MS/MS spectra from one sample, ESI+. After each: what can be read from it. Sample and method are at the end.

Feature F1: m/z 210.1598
109.0762 999 <C6H9N2+>
126.1025 573 <C6H12N3+>
146.9615 76
192.1018 103
192.1500 260 <C11H18N3+>
210.1603 541 <C11H20N3O+ (precursor)>
Which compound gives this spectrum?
Likely formula C11H19N3O ([M+H]+, ion C11H20N3O+). Likely class: Fatty Acyls. (p = 0.99). tR 0.8 min.

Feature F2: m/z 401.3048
81.0700 135 <C6H9+>
95.0857 257 <C7H11+>
107.0856 140 <C8H11+>
109.1011 155 <C8H13+>
129.0910 230 <C7H13O2+>
159.1173 155 <C12H15+>
199.1482 163 <C15H19+>
251.1789 149
383.2948 618 <C26H39O2+>
401.3052 999 <C26H41O3+ (precursor)>
Best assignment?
Level 3: related to the [M+H-2H2O]+ ion of Muricholic acid, CC(CCC(=O)O)C1CCC2C3C(O)C(O)C4CC(O)CCC4(C)C3CCC12C, with +C2H4 (+28.0313 Da). That gives C26H41O3+. The formula is firmer than the structure. tR 4.3 min.

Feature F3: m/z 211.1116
81.0338 218 <C5H5O+>
83.0493 148 <C5H7O+>
83.0857 224
126.0916 182
169.1015 317 <C13H13+>
182.1080 300
183.1170 434 <C14H15+>
193.1222 150
194.1178 195
211.1120 999 <C15H15O+ (precursor)>
What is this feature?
Ion formula C15H15O+; adduct and structure open. (p = 0.98). tR 2.8 min.

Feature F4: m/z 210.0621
55.0548 110 <C4H7+>
87.0441 268 <C4H7O2+>
101.0598 183
110.0601 370
123.0917 232
151.0869 57
154.0724 241 <C5H8N5O+>
165.0410 117 <C6H5N4O2+>
182.0674 999 <C6H8N5O2+>
210.0626 599 <C7H8N5O3+ (precursor)>
What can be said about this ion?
Likely formula C7H7N5O3 ([M+H]+, ion C7H8N5O3+). (p = 0.88). tR 0.5 min.
Candidates for C7H7N5O3 [M+H]+, with the chance of each: 2-amino-8-methyl-3,5-dihydropteridine-4,6,7-trione, Cn1c(=O)c(=O)[nH]c2c(=O)[nH]c(N)nc21 (0.19) | 2-amino-3-methyl-5,8-dihydropteridine-4,6,7-trione, Cn1c(N)nc2[nH]c(=O)c(=O)[nH]c2c1=O (0.08) | Taylorflavin A, Cn1nc2[nH]c(=O)n(C)c(=O)c2nc1=O (0.03) | none of these (0.70)

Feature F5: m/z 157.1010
56.9653 56
74.9378 110
102.0913 30
115.0541 64 <C9H7+>
115.9641 349
128.0621 52 <C10H8+•>
129.0699 435 <C10H9+>
133.9747 98
142.0779 471 <C11H10+•>
157.1014 999 <C12H13+ (precursor)>
Identity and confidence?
Ion formula C12H13+; adduct and structure open. (p = 1.00). tR 5.2 min.

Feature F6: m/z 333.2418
93.0699 98 <C7H9+>
107.0855 136 <C8H11+>
121.1012 104 <C9H13+>
135.1167 120 <C10H15+>
149.1324 115 <C11H17+>
159.1166 104 <C12H15+>
269.1889 103
287.2002 100
297.2204 106 <C21H29O+>
333.2416 999 <C21H33O3+ (precursor)>
Annotation?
Tentative: Alfaxalone (C21H32O3, [M+H]+), CC(=O)C1CCC2C3CCC4CC(O)CCC4(C)C3C(=O)CC12C, or a close isomer. Belongs to Lipids and lipid-like molecules > Steroids and steroid derivatives. tR 4.2 min.

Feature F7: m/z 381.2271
157.1014 355 <C12H13+>
255.1747 246 <C18H23O+>
267.1742 316 <C19H23O+>
273.1849 257 <C18H25O2+>
281.1889 254
309.1859 576 <C21H25O2+>
327.1953 999 <C21H27O3+>
345.2048 421 <C21H29O4+>
363.2161 550 <C21H31O5+>
381.2270 986 <C21H33O6+ (precursor)>
Annotation?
Ion formula C21H33O6+; adduct and structure open. (p = 1.00). tR 2.0 min.

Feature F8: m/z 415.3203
81.0700 249 <C6H9+>
95.0855 238 <C7H11+>
107.0856 292 <C8H11+>
109.1011 460 <C8H13+>
145.1009 261 <C11H13+>
253.1957 252 <C19H25+>
271.2051 254 <C19H27O+>
379.2992 391 <C27H39O+>
397.3098 495 <C27H41O2+>
415.3212 999 <C27H43O3+ (precursor)>
What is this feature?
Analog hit: 24-oxocholesterol (LMST01010133) | CC(C)C(=O)CCC(C)C1CCC2C3CC=C4CC(O)CCC4(C)C3CCC12C | [M+H]+ | delta +13.9793 | +O -H2. Ion C27H43O3+, neutral C27H42O3. The formula is firmer than the structure. tR 3.6 min.

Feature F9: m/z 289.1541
93.0698 248 <C7H9+>
95.0855 209 <C7H11+>
120.0809 217 <C8H10N+>
147.1171 248 <C11H15+>
164.0706 999 <C9H10NO2+>
189.1273 181 <C13H17O+>
243.2107 195
271.1444 366 <C16H19N2O2+>
271.2053 257
289.1541 989 <C16H21N2O3+ (precursor)>
Which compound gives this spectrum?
Ion formula C16H21N2O3+; adduct and structure open. (p = 0.97). tR 4.3 min.

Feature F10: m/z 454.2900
57.0703 155 <C4H9+>
62.0605 313 <C2H8NO+>
71.0858 127 <C5H11+>
81.0700 72 <C6H9+>
95.0855 121 <C7H11+>
155.0108 53 <C3H8O5P+>
282.2793 134 <C18H36NO+>
313.2734 999 <C19H37O3+>
313.3081 57
314.2764 58
Annotation?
Lipid LPE 16:0 (C21H44NO7P, [M+H]+); chains and positions are not fixed. (p = 0.92). tR 6.2 min.

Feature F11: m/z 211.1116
81.0703 95 <C6H9+>
128.9515 77
151.1121 74
155.0858 352 <C12H11+>
168.0940 244 <C13H12+•>
169.1015 609 <C13H13+>
175.1124 68
182.1095 182 <C14H14+•>
183.1167 293 <C14H15+>
211.1119 999 <C15H15O+ (precursor)>
Identity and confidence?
Ion formula C15H15O+; adduct and structure open. (p = 1.00). tR 4.0 min.

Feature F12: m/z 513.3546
191.1041 31 <C10H16NaO2+>
329.2456 38 <C20H34NaO2+>
345.2404 75 <C20H34NaO3+>
361.2365 116
495.3460 33 <C30H48NaO4+>
513.3564 999 <C30H50NaO5+ (precursor)>
What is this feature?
Likely formula C30H50O5 ([M+Na]+, ion C30H50NaO5+). Likely class: Prenol lipids. (p = 0.98). tR 5.7 min.

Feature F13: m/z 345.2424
81.0701 304 <C6H9+>
105.0698 372 <C8H9+>
121.1012 297 <C9H13+>
133.1012 398 <C10H13+>
159.1169 749 <C12H15+>
161.1325 299 <C12H17+>
253.1951 773
271.2050 483
327.2316 999 <C22H31O2+>
345.2427 720 <C22H33O3+ (precursor)>
Best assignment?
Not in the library, but it fragments like pregnenolone (CC(=O)C1CCC2C3CC=C4CC(O)CCC4(C)C3CCC12C) offset by +27.9949 = +CO. Likely C22H32O3, observed as [M+H]+. The scaffold is a hypothesis. tR 4.7 min.

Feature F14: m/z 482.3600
60.0812 27 <C3H10N+>
86.0966 125 <C5H12N+>
104.1070 999 <C5H14NO+>
111.9613 21
124.9999 90 <C2H6O4P+>
184.0738 180 <C5H15NO4P+>
321.0741 24
345.9884 21
371.2205 30
482.3608 174 <C24H53NO6P+ (precursor)>
Annotation?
C24H52NO6P, seen as [M+H]+: LPC O-16:0. The spectrum gives chain length, not branching or attachment site. Belongs to ether lysophosphatidylcholine. tR 6.4 min.

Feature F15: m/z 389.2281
95.0856 99 <C7H11+>
110.0599 294 <C6H8NO+>
111.0441 106 <C6H7O2+>
128.0710 241 <C6H10NO2+>
160.0970 999 <C7H14NO3+>
166.1223 258 <C10H16NO+>
184.1332 244 <C10H18NO2+>
257.1137 100 <C11H17N2O5+>
371.2188 458 <C18H31N2O6+>
389.2303 759 <C18H33N2O7+ (precursor)>
Best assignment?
Likely formula C18H32N2O7 ([M+H]+, ion C18H33N2O7+). (p = 0.81). tR 0.6 min.
Candidates for C18H32N2O7 [M+H]+, with the chance of each: COC(C(=O)NC1CCC(O)CN=C1O)C(O)C(O)C(O)C=CC(C)(C)C (0.14) | COC(C(=O)NC1CCC(O)CN(C)C1=O)C(O)C(O)C(O)C=CC(C)C (0.08) | CCC(C)C=CC(O)C(O)C(O)C(OC)C(=O)NC1CCC(O)CNC1=O (0.03) | none of these (0.75)

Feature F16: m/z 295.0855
81.0448 125 <C4H5N2+>
84.0810 107 <C5H10N+>
114.0664 126 <C4H8N3O+>
120.0808 231 <C8H10N+>
122.0713 278 <C6H8N3+>
123.0792 999 <C6H9N3+•>
129.1022 28
137.0950 69
295.0860 920 <C12H15N4O3S+ (precursor)>
What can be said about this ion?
Likely formula C12H14N4O3S ([M+H]+, ion C12H15N4O3S+). (p = 0.72). tR 0.5 min.
Candidates for C12H14N4O3S [M+H]+, with the chance of each: Cc1ncc(Cn2c(C)c(CC(=O)O)sc2=O)c(N)n1 (in silico) (0.13) | none of these (0.87)

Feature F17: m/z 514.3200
81.0699 135 <C6H9+>
95.0859 117 <C7H11+>
124.0430 999 <C3H10NO2S+>
159.1171 104 <C12H15+>
180.1016 100 <C10H14NO2+>
206.0840 410 <C8H16NO3S+>
337.2536 367 <C24H33O+>
385.1956 84
460.2896 121 <C27H42NO3S+>
496.3111 100 <C27H46NO5S+>
What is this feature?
Likely formula C27H47NO6S ([M+H]+, ion C27H48NO6S+). Likely class: Steroids and steroid derivatives. (p = 0.95). tR 4.2 min.
Candidates for C27H47NO6S [M+H]+, with the chance of each: CC(CCC(=O)NCCS(C)(=O)=O)C1CCC2C3C(O)CC4CC(O)CCC4(C)C3CC(O)C12C (0.17) | CC(CCC(=O)NCCS(C)(=O)=O)C1CCC2C3C(O)C(O)C4CC(O)CCC4(C)C3CCC12C (in silico) (0.04) | none of these (0.79)

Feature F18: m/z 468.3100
60.0812 39 <C3H10N+>
86.0965 187 <C5H12N+>
104.1070 864 <C5H14NO+>
124.9998 80 <C2H6O4P+>
184.0734 999 <C5H15NO4P+>
450.2999 55 <C22H45NO6P+>
468.3074 93 <C22H47NO7P+ (precursor)>
Which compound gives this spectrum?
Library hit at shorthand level: LPC 14:0 | C22H47NO7P | [M]+. Branching and the place of the chain on the backbone are not determined. Belongs to lysophosphatidylcholine. tR 5.6 min.

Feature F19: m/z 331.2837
57.0703 883 <C4H9+>
71.0859 999 <C5H11+>
81.0700 720 <C6H9+>
85.1013 377 <C6H13+>
95.0855 959 <C7H11+>
203.1062 927
267.1728 306
285.1867 254
313.1808 220
313.2743 393 <C19H37O3+>
Annotation?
Ion formula C19H39O4+; adduct and structure open. (p = 1.00). tR 6.2 min.

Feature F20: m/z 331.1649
107.0493 54 <C7H7O+>
136.0758 87 <C8H10NO+>
224.1070 98 <C15H14NO+>
239.1181 288 <C15H15N2O+>
254.1173 999 <C16H16NO2+>
281.1313 50
282.1109 113
296.1276 71 <C18H18NO3+>
299.1385 96 <C17H19N2O3+>
331.1646 169 <C18H23N2O4+ (precursor)>
Annotation?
Tentative composition C18H23N2O4+. (p = 0.62). tR 2.4 min.

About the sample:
Source: Rattus norvegicus
Acquired on: Q Exactive
Preparation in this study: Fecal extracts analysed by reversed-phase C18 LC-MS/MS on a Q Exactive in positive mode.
Setting: chronic disruption of rhythms
Material: feces
Treatment: control diet
Study: ONR Primary - Rat - fecal
Repository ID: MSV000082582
